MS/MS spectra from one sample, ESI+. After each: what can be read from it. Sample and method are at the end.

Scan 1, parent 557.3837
strong (>30%): 539.3735 [C34H51O5+] 557.3852 [C34H53O6+ precursor] 93.0700 [C7H9+] 81.0701 [C6H9+] 105.0700 [C8H9+] 465.3366 [C31H45O3+] 447.3260 [C31H43O2+] 119.0856 [C9H11+]
medium (5-30%): 95.0856 [C7H11+] 145.1013 [C11H13+]
Assignment: Ion formula C34H53O6+; adduct and structure open. Observed at 12.3 min.

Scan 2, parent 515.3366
strong (>30%): 515.3369 [C31H47O6+ precursor] 227.1280 [C12H19O4+] 93.0700 [C7H9+] 163.1119 [C11H15O+] 79.0544 [C6H7+] 135.1169 [C10H15+] 145.1013 [C11H13+] 95.0855 [C7H11+] 81.0700 [C6H9+] 121.1013 [C9H13+]
Assignment: Ion formula C31H47O6+; adduct and structure open. Observed at 12.4 min.

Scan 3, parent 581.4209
strong (>30%): 581.4219 [C37H57O5+ precursor]
medium (5-30%): 81.0701 [C6H9+] 95.0856 [C7H11+] 93.0700 [C7H9+] 489.3732 [C34H49O2+] 145.1013 [C11H13+] 119.0856 [C9H11+] 79.0545 [C6H7+] 157.1015 [C12H13+] 131.0857 [C10H11+]
Assignment: Precursor ion composition C37H57O5+; no structure assigned. Observed at 12.7 min.

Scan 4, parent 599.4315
strong (>30%): 307.2264 [C19H31O3+] 93.0699 [C7H9+] 81.0701 [C6H9+] 79.0544 [C6H7+] 275.2005 [C18H27O2+] 581.4207 [C37H57O5+] 149.0963 [C10H13O+] 97.0649 [C6H9O+] 107.0856 [C8H11+] 95.0856 [C7H11+]
Assignment: Formula only (level 4): ion C37H59O6+; adduct uncertain. Observed at 13.1 min.

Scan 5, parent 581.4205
strong (>30%): 581.4207 [C37H57O5+ precursor] 93.0700 [C7H9+] 79.0545 [C6H7+] 145.1013 [C11H13+] 121.1013 [C9H13+] 105.0700 [C8H9+] 81.0701 [C6H9+] 275.2004 [C18H27O2+] 91.0543 [C7H7+] 95.0856 [C7H11+]
Assignment: Precursor ion composition C37H57O5+; no structure assigned. May be an in-source fragment of scan 4. Observed at 13.1 min.

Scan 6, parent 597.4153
strong (>30%): 291.1951 [C18H27O3+] 109.0649 [C7H9O+] 93.0699 [C7H9+] 79.0544 [C6H7+] 135.0805 [C9H11O+] 113.0597 [C6H9O2+] 95.0492 [C6H7O+] 81.0700 [C6H9+] 273.1848 [C18H25O2+] 91.0543 [C7H7+]
Assignment: Best ion formula, uncertain: C37H57O6+. Observed at 13.1 min.

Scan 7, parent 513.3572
strong (>30%): 79.0545 [C6H7+] 93.0700 [C7H9+] 513.3576 [C32H49O5+ precursor] 91.0543 [C7H7+] 81.0701 [C6H9+] 121.1012 [C9H13+] 105.0699 [C8H9+] 147.1169 [C11H15+] 95.0856 [C7H11+]
medium (5-30%): 119.0856 [C9H11+]
Assignment: Ion formula C32H49O5+; adduct and structure open. Observed at 13.1 min.

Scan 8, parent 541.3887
strong (>30%): 93.0700 [C7H9+] 79.0544 [C6H7+] 541.3896 [C34H53O5+ precursor] 81.0701 [C6H9+] 91.0543 [C7H7+] 95.0856 [C7H11+] 105.0700 [C8H9+] 147.1169 [C11H15+] 107.0856 [C8H11+] 119.0856 [C9H11+]
Assignment: Ion formula C34H53O5+; adduct and structure open. Observed at 13.2 min.

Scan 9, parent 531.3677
strong (>30%): 93.0700 [C7H9+] 79.0545 [C6H7+] 513.3580 [C32H49O5+] 81.0701 [C6H9+] 307.2264 [C19H31O3+] 91.0543 [C7H7+] 95.0856 [C7H11+] 147.1169 [C11H15+] 105.0700 [C8H9+] 121.1013 [C9H13+]
Assignment: Ion formula C32H51O6+; adduct and structure open. Observed at 13.2 min.

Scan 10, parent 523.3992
strong (>30%): 523.3997 [C31H55O6+ precursor] 193.1224 [C12H17O2+] 211.1331 [C12H19O3+] 81.0337 [C5H5O+] 95.0856 [C7H11+] 83.0857 [C6H11+] 81.0700 [C6H9+]
medium (5-30%): 71.0858 [C5H11+] 95.0492 [C6H7O+] 85.0285 [C4H5O2+]
Assignment: Ion formula C31H55O6+; adduct and structure open. Observed at 13.2 min.

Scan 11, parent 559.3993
strong (>30%): 93.0699 [C7H9+] 79.0544 [C6H7+] 81.0700 [C6H9+] 541.3897 [C34H53O5+] 91.0543 [C7H7+] 95.0856 [C7H11+] 281.1743 [C16H25O4+] 147.1169 [C11H15+] 335.2580 [C21H35O3+] 105.0699 [C8H9+]
Assignment: Best ion formula, uncertain: C34H55O6+. Observed at 13.2 min.

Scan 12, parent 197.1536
strong (>30%): 133.1012 [C10H13+] 109.1013 [C8H13+] 81.0700 [C6H9+] 151.1118 [C10H15O+] 83.0493 [C5H7O+] 105.0700 [C8H9+] 107.0856 [C8H11+] 91.0543 [C7H7+] 123.1168 [C9H15+]
medium (5-30%): 93.0700 [C7H9+]
Assignment: Ion formula C12H21O2+; adduct and structure open. Observed at 13.2 min.

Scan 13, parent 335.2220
strong (>30%): 81.0701 [C6H9+] 95.0856 [C7H11+] 93.0699 [C7H9+] 79.0544 [C6H7+] 289.1796 109.1012 [C8H13+] 107.0856 [C8H11+] 121.1013 [C9H13+]
medium (5-30%): 83.0493 [C5H7O+] 91.0543 [C7H7+]
Assignment: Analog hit: FA 18:3;O | [M+H-H2O]+ | delta +58.0055 | +C2H2O2. (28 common, 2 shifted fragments) That gives C20H31O4+. The link is tentative. Observed at 13.3 min.

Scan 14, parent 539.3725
strong (>30%): 539.3743 [C34H51O5+ precursor] 81.0701 [C6H9+]
medium (5-30%): 447.3264 [C31H43O2+] 93.0701 [C7H9+] 95.0856 [C7H11+] 91.0543 [C7H7+] 105.0698 [C8H9+] 119.0856 [C9H11+] 79.0545 [C6H7+] 143.0860 [C11H11+]
Assignment: Ion formula C34H51O5+; adduct and structure open. Observed at 13.3 min.

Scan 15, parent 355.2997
strong (>30%): 355.3000 [C25H39O+ precursor] 95.0856 [C7H11+] 81.0701 [C6H9+] 109.1013 [C8H13+]
medium (5-30%): 107.0856 [C8H11+] 95.0492 [C6H7O+] 337.2890 [C25H37+] 121.1013 [C9H13+] 119.0856 [C9H11+] 93.0699 [C7H9+]
Assignment: Ion formula C25H39O+; adduct and structure open. Observed at 13.4 min.

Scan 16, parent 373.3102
strong (>30%): 95.0856 [C7H11+] 81.0700 [C6H9+] 109.1013 [C8H13+] 373.3104 [C25H41O2+ precursor] 95.0492 [C6H7O+] 123.1169 [C9H15+] 107.0856 [C8H11+] 121.1013 [C9H13+] 135.1168 [C10H15+] 149.1325 [C11H17+]
Assignment: Ion formula C25H41O2+; adduct and structure open. Likely class: Prenol lipids. Observed at 13.4 min.

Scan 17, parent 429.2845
strong (>30%): 85.0649 [C5H9O+] 97.0285 [C5H5O2+] 127.0391 [C6H7O3+] 95.0856 [C7H11+] 183.1745 [C12H23O+] 81.0337 [C5H5O+] 109.1013 [C8H13+] 71.0859 [C5H11+] 85.1013 [C6H13+] 109.0285 [C6H5O2+]
Assignment: Ion formula C23H41O7+; adduct and structure open. Observed at 13.4 min.

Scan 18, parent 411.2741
strong (>30%): 95.0856 [C7H11+] 183.1745 [C12H23O+] 109.1013 [C8H13+] 85.0649 [C5H9O+] 127.0391 [C6H7O3+] 109.0285 [C6H5O2+] 411.2741 [C23H39O6+ precursor] 71.0859 [C5H11+] 81.0337 [C5H5O+] 81.0700 [C6H9+]
Assignment: Ion formula C23H39O6+; adduct and structure open. Observed at 13.4 min.

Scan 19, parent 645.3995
strong (>30%): 81.0701 [C6H9+] 93.0700 [C7H9+] 79.0545 [C6H7+] 645.3988 [C37H57O9+ precursor] 91.0543 [C7H7+] 95.0856 [C7H11+] 133.1012 [C10H13+] 107.0856 [C8H11+] 105.0700 [C8H9+] 119.0856 [C9H11+]
Assignment: Best ion formula, uncertain: C37H57O9+. Another ion of the same compound would help confirm this. Observed at 13.4 min.

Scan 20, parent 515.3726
strong (>30%): 515.3752 [C32H51O5+ precursor] 93.0700 [C7H9+] 79.0545 [C6H7+] 135.1169 [C10H15+] 107.0856 [C8H11+] 81.0701 [C6H9+] 95.0856 [C7H11+]
medium (5-30%): 91.0543 [C7H7+] 121.1013 [C9H13+] 145.1013 [C11H13+]
Assignment: Ion formula C32H51O5+; adduct and structure open. Observed at 13.5 min.

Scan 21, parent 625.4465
strong (>30%): 625.4470 [C39H61O6+ precursor] 93.0699 [C7H9+] 81.0701 [C6H9+] 95.0856 [C7H11+] 607.4366 [C39H59O5+] 105.0700 [C8H9+] 79.0545 [C6H7+] 291.1955 [C18H27O3+] 119.0856 [C9H11+] 91.0542 [C7H7+]
Assignment: Best ion formula, uncertain: C39H61O6+. Another ion of the same compound would help confirm this. Observed at 13.5 min.

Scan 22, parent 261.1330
strong (>30%): 99.0805 [C6H11O+] 71.0859 [C5H11+]
medium (5-30%): 97.0285 [C5H5O2+] 195.1017 [C11H15O3+] 81.0701 [C6H9+] 127.0389 [C6H7O3+] 261.1314 [C12H21O6+ precursor]
weak (<5%): 93.0700 121.1012 99.0441
Assignment: Ion formula C12H21O6+; adduct and structure open. Observed at 13.7 min.

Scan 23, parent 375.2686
strong (>30%): 121.1013 [C9H13+] 119.0856 [C9H11+] 105.0700 [C8H9+] 93.0700 [C7H9+] 145.1013 [C11H13+] 131.0857 [C10H11+] 133.1012 [C10H13+] 81.0701 [C6H9+] 107.0856 [C8H11+] 95.0856 [C7H11+]
Assignment: Best ion formula, uncertain: C27H35O+. Observed at 13.7 min.
Possible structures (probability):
- 3-hydroxy-10'-apo-alpha-carotenal, CC(C=CC=O)=CC=CC=C(C)C=CC=C(C)C=CC1C(C)=CC(O)CC1(C)C as [M+H-H2O]+: 13%
- CC(C=CC=O)=CC=CC=C(C)C=CC=C(C)C=CC1C(C)=CC=CC1(C)C as [M+H]+ (in silico): 9%
- other: 78%

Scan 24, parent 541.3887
strong (>30%): 93.0700 [C7H9+] 541.3890 [C34H53O5+ precursor] 79.0544 [C6H7+] 81.0701 [C6H9+] 91.0543 [C7H7+] 105.0700 [C8H9+] 95.0856 [C7H11+] 147.1169 [C11H15+] 107.0856 [C8H11+] 171.1169 [C13H15+]
Assignment: Ion formula C34H53O5+; adduct and structure open. Observed at 13.7 min.

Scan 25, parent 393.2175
strong (>30%): 393.2180 [C24H29N2O3+ precursor] 185.0711 [C11H9N2O+]
medium (5-30%): 347.1758 [C22H23N2O2+] 347.2584 222.0789 [C14H10N2O+•] 167.0604 [C11H7N2+] 213.0660 [C12H9N2O2+] 223.0874 [C14H11N2O+]
weak (<5%): 329.1638 [C22H21N2O+] 107.0855 [C8H11+]
Assignment: Level 4: C24H28N2O3 | [M+H]+. Observed at 13.8 min.

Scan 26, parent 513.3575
strong (>30%): 93.0700 [C7H9+] 79.0545 [C6H7+] 513.3577 [C32H49O5+ precursor] 91.0543 [C7H7+] 81.0701 [C6H9+] 105.0700 [C8H9+] 147.1168 [C11H15+] 121.1012 [C9H13+] 95.0855 [C7H11+]
medium (5-30%): 119.0858 [C9H11+]
Assignment: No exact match. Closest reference: Enoxolone, CC1(C(=O)O)CCC2(C)CCC3(C)C(=C2C1)CC(=O)C1C2(C)CCC(O)C(C)(C)C2CCC13C ([M+H]+ 471.3469), shifted by +42.0106 (+C2H2O). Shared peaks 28, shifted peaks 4. Ion C32H49O5+, neutral C32H48O5. The formula is firmer than the structure. Observed at 14.0 min.

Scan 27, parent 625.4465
strong (>30%): 291.1951 [C18H27O3+] 625.4469 [C39H61O6+ precursor] 93.0700 [C7H9+] 79.0544 [C6H7+] 81.0700 [C6H9+] 95.0856 [C7H11+] 91.0543 [C7H7+] 107.0856 [C8H11+]
medium (5-30%): 105.0700 [C8H9+] 119.0856 [C9H11+]
Assignment: Best ion formula, uncertain: C39H61O6+. Observed at 14.1 min.

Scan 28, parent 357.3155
strong (>30%): 357.3157 [C25H41O+ precursor] 109.1013 [C8H13+] 95.0492 [C6H7O+] 95.0856 [C7H11+] 81.0701 [C6H9+] 121.1012 [C9H13+] 123.1169 [C9H15+] 107.0856 [C8H11+] 149.1327 [C11H17+] 135.1169 [C10H15+]
Assignment: Ion formula C25H41O+; adduct and structure open. Observed at 14.1 min.

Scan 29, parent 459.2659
strong (>30%): 403.2038 [C23H32O4P+] 291.0779 [C15H16O4P+] 347.1411 [C19H24O4P+]
medium (5-30%): 459.2668 [C27H40O4P+ precursor] 263.0470 [C13H12O4P+] 197.0363 [C9H10O3P+]
weak (<5%): 175.0149 251.0480 183.0811 147.1168
Assignment: Best ion formula, uncertain: C27H40O4P+. Observed at 14.2 min.

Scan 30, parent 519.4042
strong (>30%): 95.0856 [C7H11+] 79.0545 [C6H7+] 519.4050 [C32H55O5+ precursor] 81.0701 [C6H9+] 93.0700 [C7H9+] 91.0543 [C7H7+] 147.1169 [C11H15+] 105.0700 [C8H9+] 71.0859 [C5H11+] 119.0856 [C9H11+]
Assignment: Best ion formula, uncertain: C32H55O5+. Observed at 14.3 min.

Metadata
Species: Solanum lycopersicum
Acquired on: Q Exactive
Time: 2 days post planting
Method: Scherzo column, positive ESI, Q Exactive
Material: Seedling
Extract: methanol-water (1:1)
Project: Tomato Endophyte Positive Mode
Tags: Tomato, Endophyte
